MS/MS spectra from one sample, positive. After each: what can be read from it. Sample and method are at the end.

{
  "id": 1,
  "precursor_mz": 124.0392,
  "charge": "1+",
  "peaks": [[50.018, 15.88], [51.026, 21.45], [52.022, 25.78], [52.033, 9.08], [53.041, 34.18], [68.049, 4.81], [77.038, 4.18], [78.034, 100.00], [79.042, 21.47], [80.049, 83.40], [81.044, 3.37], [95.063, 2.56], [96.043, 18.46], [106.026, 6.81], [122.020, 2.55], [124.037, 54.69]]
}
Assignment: [M+H]+ of nicotinic acid (C6H5NO2); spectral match. O=C(O)c1cccnc1 Could also be Isonicotinic acid (O=C(O)c1ccncc1). Class: Organoheterocyclic compounds / Pyridines and derivatives. Elutes at 1.4 min.
Assigned peaks: m/z 80.049 C5H6N+ (loss of CO2) | m/z 79.042 C5H5N+• | m/z 78.034 C5H4N+ (loss of CH2O2)

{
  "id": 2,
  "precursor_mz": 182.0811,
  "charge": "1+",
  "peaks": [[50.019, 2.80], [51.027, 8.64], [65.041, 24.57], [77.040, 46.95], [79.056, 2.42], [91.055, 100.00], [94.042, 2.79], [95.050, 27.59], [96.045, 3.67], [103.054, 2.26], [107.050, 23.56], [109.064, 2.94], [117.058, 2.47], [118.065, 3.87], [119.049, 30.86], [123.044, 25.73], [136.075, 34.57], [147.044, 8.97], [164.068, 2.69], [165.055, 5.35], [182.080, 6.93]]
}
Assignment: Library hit: Tyrosine; C9H11NO3; [M+H]+; NC(Cc1ccc(O)cc1)C(=O)O. Compound class: Organic acids and derivatives > Carboxylic acids and derivatives. Elutes at 1.5 min.
Assigned peaks: m/z 182.080 C9H12NO3+ (precursor) | m/z 165.055 C9H9O3+ (loss of NH3) | m/z 147.044 C9H7O2+ (loss of H2O + NH3) | m/z 136.075 C8H10NO+ tyrosine immonium | m/z 123.044 C7H7O2+ (loss of C2H5NO) | m/z 119.049 C8H7O+ (loss of CH5NO2) | m/z 118.065 C8H8N+ (loss of CH2O2 + H2O) | m/z 109.064 C7H9O+ (*Cc1ccc(O)cc1) | m/z 107.050 C7H7O+ hydroxybenzyl | m/z 103.054 C8H7+ (loss of CH5NO3) | m/z 91.055 C7H7+ benzyl/tropylium

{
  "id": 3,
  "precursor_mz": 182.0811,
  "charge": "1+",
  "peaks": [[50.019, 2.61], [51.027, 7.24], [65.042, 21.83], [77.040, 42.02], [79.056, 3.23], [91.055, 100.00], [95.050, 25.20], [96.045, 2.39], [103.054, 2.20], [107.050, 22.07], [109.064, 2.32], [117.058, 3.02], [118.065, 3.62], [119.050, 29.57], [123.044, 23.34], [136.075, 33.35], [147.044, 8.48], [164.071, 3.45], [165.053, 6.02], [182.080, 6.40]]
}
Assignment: Tyrosine, C9H11NO3, [M+H]+, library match (level 2). SMILES NC(Cc1ccc(O)cc1)C(=O)O. (Organic acids and derivatives > Carboxylic acids and derivatives). Elutes at 1.5 min.
Assigned peaks: m/z 182.080 C9H12NO3+ (precursor) | m/z 147.044 C9H7O2+ (loss of H2O + NH3) | m/z 136.075 C8H10NO+ tyrosine immonium | m/z 123.044 C7H7O2+ (loss of C2H5NO) | m/z 119.050 C8H7O+ (loss of CH5NO2) | m/z 118.065 C8H8N+ (loss of CH2O2 + H2O) | m/z 109.064 C7H9O+ (*Cc1ccc(O)cc1) | m/z 107.050 C7H7O+ hydroxybenzyl | m/z 103.054 C8H7+ (loss of CH5NO3) | m/z 95.050 C6H7O+ (*c1ccc(O)cc1) | m/z 91.055 C7H7+ benzyl/tropylium

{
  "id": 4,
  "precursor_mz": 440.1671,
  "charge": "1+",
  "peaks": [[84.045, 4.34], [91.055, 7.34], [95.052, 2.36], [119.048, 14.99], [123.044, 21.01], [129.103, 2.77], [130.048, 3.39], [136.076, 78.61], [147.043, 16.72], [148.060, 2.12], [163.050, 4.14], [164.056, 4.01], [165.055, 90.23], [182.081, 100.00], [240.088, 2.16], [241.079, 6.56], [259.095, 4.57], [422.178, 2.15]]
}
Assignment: Likely formula C19H25N3O9 ([M+H]+, ion C19H26N3O9+). Class: Carboxylic acids and derivatives. Elutes at 1.5 min.
Ranked candidates for C19H25N3O9 [M+H]+: Glu-Glu-Tyr, NC(CCC(=O)O)C(=O)NC(CCC(=O)O)C(=O)NC(Cc1ccc(O)cc1)C(=O)O (43%) | something else (57%)
Assigned peaks: m/z 182.081 C9H12NO3+ | m/z 165.055 C9H9O3+ | m/z 164.056 C5H10NO5+ | m/z 163.050 C8H7N2O2+ | m/z 147.043 C7H5N3O+• | m/z 136.076 C8H10NO+ | m/z 123.044 C7H7O2+ | m/z 91.055 C7H7+ | m/z 84.045 C4H6NO+

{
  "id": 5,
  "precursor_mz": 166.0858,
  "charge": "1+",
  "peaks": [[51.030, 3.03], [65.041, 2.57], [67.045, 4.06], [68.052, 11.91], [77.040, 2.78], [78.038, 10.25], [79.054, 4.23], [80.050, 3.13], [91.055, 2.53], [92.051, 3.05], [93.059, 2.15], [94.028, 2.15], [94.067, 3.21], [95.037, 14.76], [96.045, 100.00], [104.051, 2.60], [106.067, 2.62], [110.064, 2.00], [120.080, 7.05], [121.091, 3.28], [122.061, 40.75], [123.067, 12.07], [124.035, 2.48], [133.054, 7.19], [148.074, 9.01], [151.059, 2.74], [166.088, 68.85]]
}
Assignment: Likely formula C9H11NO2 ([M+H]+, ion C9H12NO2+). Elutes at 1.5 min.
Assigned peaks: m/z 166.088 C9H12NO2+ (precursor) | m/z 123.067 C7H9NO+• | m/z 122.061 C7H8NO+ (loss of C2H4O) | m/z 120.080 C8H10N+ (loss of CH2O2) | m/z 96.045 C5H6NO+ (loss of C4H6O) | m/z 95.037 C5H5NO+• | m/z 79.054 C6H7+ (loss of C3H5NO2)

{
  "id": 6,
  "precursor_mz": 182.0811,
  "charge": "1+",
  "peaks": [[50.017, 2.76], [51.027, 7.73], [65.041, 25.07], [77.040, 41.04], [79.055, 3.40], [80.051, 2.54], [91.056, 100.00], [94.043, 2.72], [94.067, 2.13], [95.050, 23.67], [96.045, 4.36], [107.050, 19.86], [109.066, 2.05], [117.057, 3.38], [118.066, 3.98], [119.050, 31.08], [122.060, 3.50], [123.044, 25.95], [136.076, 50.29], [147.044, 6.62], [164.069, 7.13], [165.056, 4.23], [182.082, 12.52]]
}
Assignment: Putatively Tyrosine (C9H11NO3, [M+H]+): NC(Cc1ccc(O)cc1)C(=O)O. Class: Carboxylic acids and derivatives. Possibly an in-source product of scan 4. Elutes at 1.5 min.
Assigned peaks: m/z 182.082 C9H12NO3+ (precursor) | m/z 165.056 C9H9O3+ (loss of NH3) | m/z 147.044 C9H7O2+ (loss of H2O + NH3) | m/z 136.076 C8H10NO+ tyrosine immonium | m/z 123.044 C7H7O2+ (loss of C2H5NO) | m/z 119.050 C8H7O+ (loss of CH5NO2) | m/z 118.066 C8H8N+ (loss of CH2O2 + H2O) | m/z 107.050 C7H7O+ hydroxybenzyl | m/z 95.050 C6H7O+ (*c1ccc(O)cc1) | m/z 79.055 C6H7+

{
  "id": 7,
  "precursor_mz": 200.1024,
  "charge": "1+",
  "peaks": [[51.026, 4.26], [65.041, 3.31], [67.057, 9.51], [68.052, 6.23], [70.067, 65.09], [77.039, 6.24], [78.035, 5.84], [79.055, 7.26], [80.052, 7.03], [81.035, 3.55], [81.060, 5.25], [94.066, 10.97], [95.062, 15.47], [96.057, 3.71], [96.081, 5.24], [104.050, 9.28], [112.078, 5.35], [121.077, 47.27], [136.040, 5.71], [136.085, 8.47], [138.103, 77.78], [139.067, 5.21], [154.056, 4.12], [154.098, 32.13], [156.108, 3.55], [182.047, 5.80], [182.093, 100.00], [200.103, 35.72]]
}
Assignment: The ion is C8H14N3O3+. Elutes at 1.5 min.
Assigned peaks: m/z 200.103 C8H14N3O3+ (precursor) | m/z 182.093 C8H12N3O2+ (loss of H2O) | m/z 154.098 C7H12N3O+ (loss of CH2O2) | m/z 138.103 C7H12N3+ (loss of CH2O3) | m/z 136.040 C7H6NO2+ (loss of CH8N2O) | m/z 121.077 C7H9N2+ (loss of CH5NO3) | m/z 104.050 C7H6N+ (loss of CH8N2O3) | m/z 96.081 C6H10N+ | m/z 95.062 C5H7N2+ | m/z 94.066 C6H8N+ | m/z 79.055 C6H7+ | m/z 78.035 C5H4N+ | m/z 77.039 C6H5+

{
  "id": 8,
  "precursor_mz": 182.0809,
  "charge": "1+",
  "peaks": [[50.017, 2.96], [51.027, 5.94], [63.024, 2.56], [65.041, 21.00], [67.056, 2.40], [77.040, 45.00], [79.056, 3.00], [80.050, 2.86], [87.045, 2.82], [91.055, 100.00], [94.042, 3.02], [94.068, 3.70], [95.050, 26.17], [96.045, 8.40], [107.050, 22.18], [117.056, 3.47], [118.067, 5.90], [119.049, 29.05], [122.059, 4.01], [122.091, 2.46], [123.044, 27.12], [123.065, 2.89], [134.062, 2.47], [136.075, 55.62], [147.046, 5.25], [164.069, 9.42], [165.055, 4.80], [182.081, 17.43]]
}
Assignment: Level 2: Tyrosine | C9H11NO3 | [M+H]+ | NC(Cc1ccc(O)cc1)C(=O)O. (Organic acids and derivatives / Carboxylic acids and derivatives) Co-elutes with scan 4, which gives this ion as a fragment: possibly formed in the source. Elutes at 1.5 min.
Assigned peaks: m/z 182.081 C9H12NO3+ (precursor) | m/z 165.055 C9H9O3+ (loss of NH3) | m/z 136.075 C8H10NO+ tyrosine immonium | m/z 123.044 C7H7O2+ (loss of C2H5NO) | m/z 119.049 C8H7O+ (loss of CH5NO2) | m/z 117.056 C5H9O3+ (loss of C4H3N) | m/z 107.050 C7H7O+ hydroxybenzyl | m/z 95.050 C6H7O+ (*c1ccc(O)cc1) | m/z 91.055 C7H7+ benzyl/tropylium | m/z 77.040 C6H5+ phenyl

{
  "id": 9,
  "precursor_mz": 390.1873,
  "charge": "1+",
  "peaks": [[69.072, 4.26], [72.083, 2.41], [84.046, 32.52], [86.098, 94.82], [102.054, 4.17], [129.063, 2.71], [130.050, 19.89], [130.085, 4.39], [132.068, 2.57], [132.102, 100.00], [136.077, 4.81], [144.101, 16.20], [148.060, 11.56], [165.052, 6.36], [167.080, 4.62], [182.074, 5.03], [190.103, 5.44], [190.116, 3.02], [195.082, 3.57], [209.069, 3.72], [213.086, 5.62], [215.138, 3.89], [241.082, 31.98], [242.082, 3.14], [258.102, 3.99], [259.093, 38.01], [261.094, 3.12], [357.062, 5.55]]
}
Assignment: Likely formula C16H27N3O8 ([M+H]+, ion C16H28N3O8+). Elutes at 1.5 min.
Ranked candidates for C16H27N3O8 [M+H]+: Glu-Glu-Ile, CCC(C)C(NC(=O)C(CCC(=O)O)NC(=O)C(N)CCC(=O)O)C(=O)O (30%) | Glu-Glu-Leu, CC(C)CC(NC(=O)C(CCC(=O)O)NC(=O)C(N)CCC(=O)O)C(=O)O (10%) | Glu-Ile-Glu, CCC(C)C(NC(=O)C(N)CCC(=O)O)C(=O)NC(CCC(=O)O)C(=O)O (3%) | something else (57%)
Assigned peaks: m/z 259.093 C10H15N2O6+ | m/z 241.082 C10H13N2O5+ | m/z 213.086 C9H13N2O4+ | m/z 165.052 C4H9N2O5+ | m/z 148.060 C5H10NO4+ | m/z 144.101 C7H14NO2+ | m/z 136.077 C8H10NO+ | m/z 132.102 C6H14NO2+ | m/z 130.050 C5H8NO3+ | m/z 102.054 C4H8NO2+ | m/z 86.098 C5H12N+ | m/z 84.046 C4H6NO+

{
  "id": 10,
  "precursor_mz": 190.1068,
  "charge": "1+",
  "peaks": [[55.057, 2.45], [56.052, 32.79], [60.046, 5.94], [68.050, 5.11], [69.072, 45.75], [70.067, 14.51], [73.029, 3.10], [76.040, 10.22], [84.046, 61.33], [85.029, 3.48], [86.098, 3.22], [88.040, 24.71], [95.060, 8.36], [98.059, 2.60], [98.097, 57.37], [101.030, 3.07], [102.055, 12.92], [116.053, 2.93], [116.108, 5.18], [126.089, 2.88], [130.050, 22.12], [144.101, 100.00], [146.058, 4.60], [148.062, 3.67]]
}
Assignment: The ion is C8H16NO4+. Elutes at 1.5 min.
Assigned peaks: m/z 144.101 C7H14NO2+ (loss of CH2O2) | m/z 130.050 C5H8NO3+ (loss of C3H8O) | m/z 116.108 C6H14NO+ (loss of C2H2O3) | m/z 102.055 C4H8NO2+ (loss of C4H8O2) | m/z 98.097 C6H12N+ (loss of C2H4O4) | m/z 88.040 C3H6NO2+ | m/z 76.040 C2H6NO2+ | m/z 68.050 C4H6N+

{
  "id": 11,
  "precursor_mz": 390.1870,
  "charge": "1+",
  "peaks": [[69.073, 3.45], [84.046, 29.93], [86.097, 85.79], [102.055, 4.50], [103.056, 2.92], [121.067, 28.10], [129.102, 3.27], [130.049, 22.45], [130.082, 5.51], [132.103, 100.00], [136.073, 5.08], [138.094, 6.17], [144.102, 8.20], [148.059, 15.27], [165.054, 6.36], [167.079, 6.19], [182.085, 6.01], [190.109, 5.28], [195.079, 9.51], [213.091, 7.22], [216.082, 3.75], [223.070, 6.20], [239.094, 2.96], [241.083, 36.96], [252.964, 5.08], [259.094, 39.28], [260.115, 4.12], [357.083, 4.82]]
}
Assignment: Likely formula C16H27N3O8 ([M+H]+, ion C16H28N3O8+). Elutes at 1.5 min.
Ranked candidates for C16H27N3O8 [M+H]+: Glu-Glu-Ile, CCC(C)C(NC(=O)C(CCC(=O)O)NC(=O)C(N)CCC(=O)O)C(=O)O (30%) | Glu-Glu-Leu, CC(C)CC(NC(=O)C(CCC(=O)O)NC(=O)C(N)CCC(=O)O)C(=O)O (10%) | Glu-Ile-Glu, CCC(C)C(NC(=O)C(N)CCC(=O)O)C(=O)NC(CCC(=O)O)C(=O)O (3%) | something else (57%)
Assigned peaks: m/z 259.094 C10H15N2O6+ | m/z 241.083 C10H13N2O5+ | m/z 213.091 C14H13O2+ | m/z 144.102 C7H14NO2+ | m/z 132.103 C6H14NO2+ | m/z 102.055 C4H8NO2+ | m/z 86.097 C5H12N+

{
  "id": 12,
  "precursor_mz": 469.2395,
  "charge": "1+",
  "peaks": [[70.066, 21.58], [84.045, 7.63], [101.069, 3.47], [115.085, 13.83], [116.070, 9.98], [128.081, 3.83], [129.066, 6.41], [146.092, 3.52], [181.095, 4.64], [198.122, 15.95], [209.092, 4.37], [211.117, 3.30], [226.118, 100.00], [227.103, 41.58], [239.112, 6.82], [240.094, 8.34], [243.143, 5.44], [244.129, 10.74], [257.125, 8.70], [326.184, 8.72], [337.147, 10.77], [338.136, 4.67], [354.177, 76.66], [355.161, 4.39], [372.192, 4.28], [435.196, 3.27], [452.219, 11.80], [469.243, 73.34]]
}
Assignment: Likely formula C20H32N6O7 ([M+H]+, ion C20H33N6O7+). Class: Polypeptides. Elutes at 1.5 min.
Ranked candidates for C20H32N6O7 [M+H]+: NC(=O)CCC(NC(=O)C1CCCN1)C(=O)NC(CCC(N)=O)C(=O)N1CCCC1C(=O)O (in silico) (16%) | something else (84%)
Assigned peaks: m/z 469.243 C20H33N6O7+ (precursor) | m/z 355.161 C15H23N4O6+ | m/z 354.177 C15H24N5O5+ | m/z 338.136 C15H20N3O6+ | m/z 337.147 C10H21N6O7+ | m/z 257.125 C10H17N4O4+ | m/z 244.129 C10H18N3O4+ | m/z 240.094 C5H14N5O6+ | m/z 239.112 C9H19O7+ | m/z 226.118 C10H16N3O3+ | m/z 209.092 C10H13N2O3+ | m/z 198.122 C7H14N6O+• | m/z 129.066 C5H9N2O2+ | m/z 116.070 C5H10NO2+ | m/z 84.045 C4H6NO+ | m/z 70.066 C4H8N+

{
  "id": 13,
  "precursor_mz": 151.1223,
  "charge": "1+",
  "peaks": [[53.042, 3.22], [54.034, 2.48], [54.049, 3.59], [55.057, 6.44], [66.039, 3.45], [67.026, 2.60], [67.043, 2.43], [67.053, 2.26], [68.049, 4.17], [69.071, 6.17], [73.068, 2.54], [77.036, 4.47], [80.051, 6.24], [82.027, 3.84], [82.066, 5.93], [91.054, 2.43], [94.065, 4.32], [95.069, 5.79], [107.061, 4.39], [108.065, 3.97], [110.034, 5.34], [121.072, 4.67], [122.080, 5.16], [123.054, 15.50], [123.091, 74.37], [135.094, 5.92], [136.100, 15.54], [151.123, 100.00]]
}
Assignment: The ion is C9H15N2+. Elutes at 1.6 min.
Assigned peaks: m/z 151.123 C9H15N2+ (precursor) | m/z 136.100 C8H12N2+• | m/z 123.091 C7H11N2+ (loss of C2H4) | m/z 107.061 C6H7N2+ (loss of C3H8) | m/z 94.065 C6H8N+ (loss of C3H7N) | m/z 82.066 C5H8N+ (loss of C4H7N) | m/z 80.051 C5H6N+ (loss of C4H9N) | m/z 68.049 C4H6N+ (loss of C5H9N)

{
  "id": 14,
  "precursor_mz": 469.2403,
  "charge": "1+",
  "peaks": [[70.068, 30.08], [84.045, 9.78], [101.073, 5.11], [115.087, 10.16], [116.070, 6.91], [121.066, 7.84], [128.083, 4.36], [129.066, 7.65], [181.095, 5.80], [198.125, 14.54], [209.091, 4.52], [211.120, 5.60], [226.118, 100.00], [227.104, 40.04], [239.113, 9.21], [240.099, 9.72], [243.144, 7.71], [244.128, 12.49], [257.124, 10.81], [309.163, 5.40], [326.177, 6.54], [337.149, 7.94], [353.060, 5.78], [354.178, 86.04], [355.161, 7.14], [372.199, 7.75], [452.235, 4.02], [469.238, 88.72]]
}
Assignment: Likely formula C20H32N6O7 ([M+H]+, ion C20H33N6O7+). Class: Polypeptides. Elutes at 1.6 min.
Ranked candidates for C20H32N6O7 [M+H]+: NC(=O)CCC(NC(=O)C1CCCN1)C(=O)NC(CCC(N)=O)C(=O)N1CCCC1C(=O)O (in silico) (16%) | something else (84%)
Assigned peaks: m/z 469.238 C20H33N6O7+ (precursor) | m/z 355.161 C15H23N4O6+ | m/z 354.178 C15H24N5O5+ | m/z 257.124 C10H17N4O4+ | m/z 244.128 C8H16N6O3+• | m/z 240.099 C10H14N3O4+ | m/z 226.118 C10H16N3O3+ | m/z 211.120 C9H15N4O2+ | m/z 198.125 C9H16N3O2+ | m/z 129.066 C5H9N2O2+ | m/z 121.066 C8H9O+ | m/z 116.070 C5H10NO2+ | m/z 115.087 C5H11N2O+ | m/z 84.045 C4H6NO+

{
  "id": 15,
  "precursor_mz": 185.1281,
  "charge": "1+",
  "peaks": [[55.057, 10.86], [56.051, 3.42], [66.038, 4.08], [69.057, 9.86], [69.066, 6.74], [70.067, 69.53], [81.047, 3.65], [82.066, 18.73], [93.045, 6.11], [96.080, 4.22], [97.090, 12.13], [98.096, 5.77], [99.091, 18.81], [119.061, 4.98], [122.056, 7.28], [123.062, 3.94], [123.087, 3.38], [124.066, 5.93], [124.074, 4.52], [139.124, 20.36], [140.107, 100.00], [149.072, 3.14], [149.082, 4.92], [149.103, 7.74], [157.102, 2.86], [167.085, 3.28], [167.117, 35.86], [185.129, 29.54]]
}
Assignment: The ion is C9H17N2O2+. This ion alone may not settle the call. Elutes at 1.6 min.
Assigned peaks: m/z 185.129 C9H17N2O2+ (precursor) | m/z 140.107 C8H14NO+ (loss of CH3NO) | m/z 139.124 C8H15N2+ (loss of CH2O2) | m/z 119.061 C7H7N2+ (loss of C2H10O2) | m/z 99.091 C5H11N2+ (loss of C4H6O2) | m/z 98.096 C6H12N+ (loss of C3H5NO2) | m/z 96.080 C6H10N+ (loss of C3H7NO2) | m/z 93.045 C5H5N2+ (loss of C4H12O2) | m/z 82.066 C5H8N+

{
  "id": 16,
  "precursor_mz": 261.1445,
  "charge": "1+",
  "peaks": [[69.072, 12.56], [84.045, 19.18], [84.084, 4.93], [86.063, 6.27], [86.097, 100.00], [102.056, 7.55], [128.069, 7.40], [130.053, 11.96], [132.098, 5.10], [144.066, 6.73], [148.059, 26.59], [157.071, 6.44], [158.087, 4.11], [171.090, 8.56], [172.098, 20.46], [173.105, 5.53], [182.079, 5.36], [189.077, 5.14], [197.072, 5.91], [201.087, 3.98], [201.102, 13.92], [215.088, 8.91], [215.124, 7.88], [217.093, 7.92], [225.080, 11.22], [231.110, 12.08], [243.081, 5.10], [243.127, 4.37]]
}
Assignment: Likely formula C11H20N2O5 ([M+H]+, ion C11H21N2O5+). Class: Carboxylic acids and derivatives. Elutes at 1.6 min.
Assigned peaks: m/z 189.077 C8H13O5+ (loss of C3H8N2) | m/z 172.098 C8H14NO3+ (loss of C3H7NO2) | m/z 144.066 C6H10NO3+ | m/z 130.053 C8H6N2+• | m/z 102.056 C4H8NO2+ | m/z 86.097 C5H12N+ | m/z 84.045 C4H6NO+

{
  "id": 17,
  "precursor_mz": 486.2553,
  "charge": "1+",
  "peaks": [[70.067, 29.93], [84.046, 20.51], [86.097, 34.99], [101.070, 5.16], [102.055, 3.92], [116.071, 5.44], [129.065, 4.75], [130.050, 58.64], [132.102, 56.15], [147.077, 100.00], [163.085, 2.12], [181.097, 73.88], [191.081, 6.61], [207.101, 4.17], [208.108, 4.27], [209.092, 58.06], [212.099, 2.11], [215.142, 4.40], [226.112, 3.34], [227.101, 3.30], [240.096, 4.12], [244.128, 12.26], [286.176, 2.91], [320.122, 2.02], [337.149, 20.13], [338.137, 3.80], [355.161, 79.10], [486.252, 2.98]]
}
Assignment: Likely formula C21H35N5O8 ([M+H]+, ion C21H36N5O8+). Elutes at 1.6 min.
Assigned peaks: m/z 486.252 C21H36N5O8+ (precursor) | m/z 355.161 C15H23N4O6+ | m/z 244.128 C10H18N3O4+ | m/z 209.092 C10H13N2O3+ | m/z 208.108 C10H14N3O2+ | m/z 191.081 C10H11N2O2+ | m/z 181.097 C9H13N2O2+ | m/z 147.077 C5H11N2O3+ | m/z 132.102 C6H14NO2+ | m/z 130.050 C5H8NO3+ | m/z 129.065 C5H9N2O2+ | m/z 116.071 C5H10NO2+ | m/z 101.070 C4H9N2O+ | m/z 86.097 C5H12N+ | m/z 84.046 C4H6NO+

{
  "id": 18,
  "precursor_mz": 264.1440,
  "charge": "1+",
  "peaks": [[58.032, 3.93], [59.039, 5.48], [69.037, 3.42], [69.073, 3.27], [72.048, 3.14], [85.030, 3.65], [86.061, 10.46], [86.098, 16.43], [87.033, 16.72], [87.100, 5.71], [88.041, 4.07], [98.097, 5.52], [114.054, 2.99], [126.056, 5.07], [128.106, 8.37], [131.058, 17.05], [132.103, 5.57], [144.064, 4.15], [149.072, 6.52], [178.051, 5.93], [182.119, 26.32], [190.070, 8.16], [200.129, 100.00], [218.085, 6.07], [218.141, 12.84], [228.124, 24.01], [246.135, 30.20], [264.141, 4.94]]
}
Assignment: Likely formula C11H21NO6 ([M+H]+, ion C11H22NO6+). Class: Carboxylic acids and derivatives. Elutes at 1.7 min.
Ranked candidates for C11H21NO6 [M+H]+: CC(C)CC(NCC(=O)C(O)C(O)CO)C(=O)O (42%) | CC(C)CC(NCC1(O)OCC(O)C1O)C(=O)O (in silico) (6%) | CCC(C)C(NCC(=O)C(O)C(O)CO)C(=O)O (4%) | something else (48%)
Assigned peaks: m/z 246.135 C11H20NO5+ (loss of H2O) | m/z 228.124 C11H18NO4+ (loss of 2 H2O) | m/z 200.129 C10H18NO3+ (loss of CH2O2 + H2O) | m/z 190.070 C7H12NO5+ (loss of C4H10O) | m/z 182.119 C10H16NO2+ (loss of CH6O4) | m/z 132.103 C6H14NO2+ | m/z 128.106 C7H14NO+ | m/z 98.097 C6H12N+ | m/z 88.041 C3H6NO2+ | m/z 86.061 C4H8NO+

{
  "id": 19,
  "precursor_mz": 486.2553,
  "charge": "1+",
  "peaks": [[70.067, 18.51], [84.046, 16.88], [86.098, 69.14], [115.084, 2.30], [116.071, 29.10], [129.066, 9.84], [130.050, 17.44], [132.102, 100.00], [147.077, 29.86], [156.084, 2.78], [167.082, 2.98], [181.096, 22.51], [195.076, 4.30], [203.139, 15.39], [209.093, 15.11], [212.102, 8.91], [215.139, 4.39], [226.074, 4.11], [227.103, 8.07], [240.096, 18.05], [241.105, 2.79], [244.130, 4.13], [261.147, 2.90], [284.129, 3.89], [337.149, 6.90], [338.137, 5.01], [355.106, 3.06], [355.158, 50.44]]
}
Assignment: Likely formula C21H35N5O8 ([M+H]+, ion C21H36N5O8+). Elutes at 1.7 min.
Assigned peaks: m/z 244.130 C10H18N3O4+ | m/z 227.103 C10H15N2O4+ | m/z 215.139 C10H19N2O3+ | m/z 212.102 C9H14N3O3+ | m/z 209.093 C10H13N2O3+ | m/z 203.139 C9H19N2O3+ | m/z 195.076 C9H11N2O3+ | m/z 147.077 C5H11N2O3+ | m/z 132.102 C6H14NO2+ | m/z 130.050 C5H8NO3+ | m/z 129.066 C5H9N2O2+ | m/z 116.071 C5H10NO2+

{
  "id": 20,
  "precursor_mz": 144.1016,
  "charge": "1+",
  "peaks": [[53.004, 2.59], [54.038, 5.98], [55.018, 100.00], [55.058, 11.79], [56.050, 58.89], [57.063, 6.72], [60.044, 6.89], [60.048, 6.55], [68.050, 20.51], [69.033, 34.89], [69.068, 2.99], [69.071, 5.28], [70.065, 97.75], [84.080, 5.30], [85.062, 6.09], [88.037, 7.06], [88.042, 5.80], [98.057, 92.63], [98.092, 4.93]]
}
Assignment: The ion is C7H14NO2+. Elutes at 1.7 min.
Assigned peaks: m/z 84.080 C5H10N+ (loss of C2H4O2) | m/z 70.065 C4H8N+ (loss of C3H6O2) | m/z 69.033 C4H5O+ (loss of C3H9NO) | m/z 68.050 C4H6N+ (loss of C3H8O2) | m/z 60.044 C2H6NO+ (loss of C5H8O) | m/z 56.050 C3H6N+ (loss of C4H8O2) | m/z 55.018 C3H3O+ (loss of C4H11NO)

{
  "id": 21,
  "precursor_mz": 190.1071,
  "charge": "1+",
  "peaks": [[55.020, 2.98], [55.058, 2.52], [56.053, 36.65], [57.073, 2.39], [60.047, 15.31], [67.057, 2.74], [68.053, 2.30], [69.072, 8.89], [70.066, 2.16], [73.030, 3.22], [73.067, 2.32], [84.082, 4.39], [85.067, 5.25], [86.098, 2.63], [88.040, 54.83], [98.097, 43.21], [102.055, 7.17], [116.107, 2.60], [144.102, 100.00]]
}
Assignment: The ion is C8H16NO4+. Elutes at 1.7 min.
Assigned peaks: m/z 144.102 C7H14NO2+ (loss of CH2O2) | m/z 102.055 C4H8NO2+ (loss of C4H8O2) | m/z 98.097 C6H12N+ (loss of C2H4O4) | m/z 88.040 C3H6NO2+ | m/z 84.082 C5H10N+

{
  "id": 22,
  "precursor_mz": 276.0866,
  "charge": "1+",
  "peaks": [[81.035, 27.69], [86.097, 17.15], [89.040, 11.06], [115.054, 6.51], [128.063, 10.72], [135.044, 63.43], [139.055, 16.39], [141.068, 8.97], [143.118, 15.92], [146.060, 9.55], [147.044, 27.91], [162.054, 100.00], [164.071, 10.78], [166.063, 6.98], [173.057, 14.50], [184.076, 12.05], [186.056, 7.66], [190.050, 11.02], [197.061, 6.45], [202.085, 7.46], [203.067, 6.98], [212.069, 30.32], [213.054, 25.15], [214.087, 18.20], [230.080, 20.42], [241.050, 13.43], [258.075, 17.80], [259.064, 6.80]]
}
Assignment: Likely formula C14H13NO5 ([M+H]+, ion C14H14NO5+). Elutes at 1.7 min.
Assigned peaks: m/z 258.075 C14H12NO4+ (loss of H2O) | m/z 241.050 C14H9O4+ (loss of H2O + NH3) | m/z 230.080 C13H12NO3+ (loss of CH2O2) | m/z 214.087 C13H12NO2+ (loss of CH2O3) | m/z 213.054 C13H9O3+ (loss of CH5NO2) | m/z 212.069 C10H12O5+• | m/z 202.085 C12H12NO2+ (loss of C2H2O3) | m/z 197.061 C13H9O2+ (loss of CH5NO3) | m/z 190.050 C10H8NO3+ (loss of C4H6O2) | m/z 186.056 C11H8NO2+ (loss of C3H6O3) | m/z 184.076 C12H10NO+ (loss of C2H4O4) | m/z 164.071 C9H10NO2+ | m/z 162.054 C9H8NO2+ | m/z 147.044 C9H7O2+ | m/z 146.060 C9H8NO+ | m/z 139.055 C11H7+ | m/z 135.044 C8H7O2+ | m/z 128.063 C10H8+• | m/z 115.054 C9H7+

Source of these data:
Source given for the study: vinegar
Mass spectrometer: Agilent 5977B,  TripleTOF5600
Sample metadata: material: commercial vinegar
Title: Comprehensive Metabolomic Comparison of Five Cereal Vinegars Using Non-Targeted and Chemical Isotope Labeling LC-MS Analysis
